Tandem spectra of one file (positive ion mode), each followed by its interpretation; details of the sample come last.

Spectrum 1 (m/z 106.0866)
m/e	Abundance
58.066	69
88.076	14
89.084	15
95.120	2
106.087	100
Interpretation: Ion C4H12NO2+, likely [M+H]+ of C4H11NO2; structure open. Confidence 0.92. Elutes at 5.2 min. Energy setting: 35.
Peaks: 106.087 = C4H12NO2+ precursor; 88.076 = C4H10NO+ (H2O lost); 58.066 = C3H8N+ (CH4O2 lost)
Possible structures for C4H11NO2 [M+H]+ (probability): 2-hydroxy-N,N-dimethylethanamine oxide, C[N+](C)([O-])CCO, p=49%; none of these, p=51%

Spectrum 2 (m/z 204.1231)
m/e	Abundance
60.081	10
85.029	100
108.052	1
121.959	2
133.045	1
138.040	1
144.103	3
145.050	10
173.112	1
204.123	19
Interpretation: Ion formula C9H18NO4+; adduct and structure open. Class: Carboxylic acids and derivatives. Confidence 1.00. Elutes at 5.3 min. Energy setting: 35.
Peaks: 204.123 = C9H18NO4+ precursor; 145.050 = C6H9O4+ (C3H9N lost); 85.029 = C4H5O2+ (C5H13NO2 lost); 60.081 = C3H10N+ (C6H8O4 lost)

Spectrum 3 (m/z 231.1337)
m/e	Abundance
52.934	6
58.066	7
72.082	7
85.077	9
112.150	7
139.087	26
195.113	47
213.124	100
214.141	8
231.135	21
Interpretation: Tentative composition C10H19N2O4+. Confidence 0.57. Elutes at 5.3 min. Energy setting: 35.
Peaks: 231.135 = C10H19N2O4+ precursor; 213.124 = C10H17N2O3+ (H2O lost); 195.113 = C10H15N2O2+ (2 H2O lost); 139.087 = C7H11N2O+ (C3H8O3 lost); 85.077 = C4H9N2+ (C6H10O4 lost); 72.082 = C4H10N+ (C6H9NO4 lost); 58.066 = C3H8N+ (C7H11NO4 lost)

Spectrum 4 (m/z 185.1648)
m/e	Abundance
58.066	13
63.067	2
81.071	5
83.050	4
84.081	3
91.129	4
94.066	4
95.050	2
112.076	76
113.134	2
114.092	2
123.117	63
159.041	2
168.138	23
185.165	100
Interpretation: Ion formula C10H21N2O+; adduct and structure open. Confidence 1.00. Elutes at 5.4 min. Energy setting: 35.
Peaks: 185.165 = C10H21N2O+ precursor; 168.138 = C10H18NO+ (NH3 lost); 123.117 = C9H15+ (CH6N2O lost); 112.076 = C6H10NO+ (C4H11N lost); 94.066 = C6H8N+ (C4H13NO lost); 84.081 = C5H10N+ (C5H11NO lost); 83.050 = C5H7O+ (C5H14N2 lost); 81.071 = C6H9+ (C4H12N2O lost); 58.066 = C3H8N+ (C7H13NO lost)

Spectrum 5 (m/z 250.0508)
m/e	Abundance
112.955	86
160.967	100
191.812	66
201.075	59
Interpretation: Ion formula C7H17KNO4S+; adduct and structure open. Another ion of the same compound would help confirm this. Confidence 0.96. Elutes at 5.6 min. Energy setting: 35.
Peaks: 160.967 = C3H6KO3S+ (C4H11NO lost)

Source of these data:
Sample origin: Mus musculus
Instrument: Thermo Q Exactive Orbitrap
Treatment: IL-2 and IL-15 stimulation
Material: primary NK cells from spleen
Dataset: Primary human and mouse NK cell metabolomics
Accession: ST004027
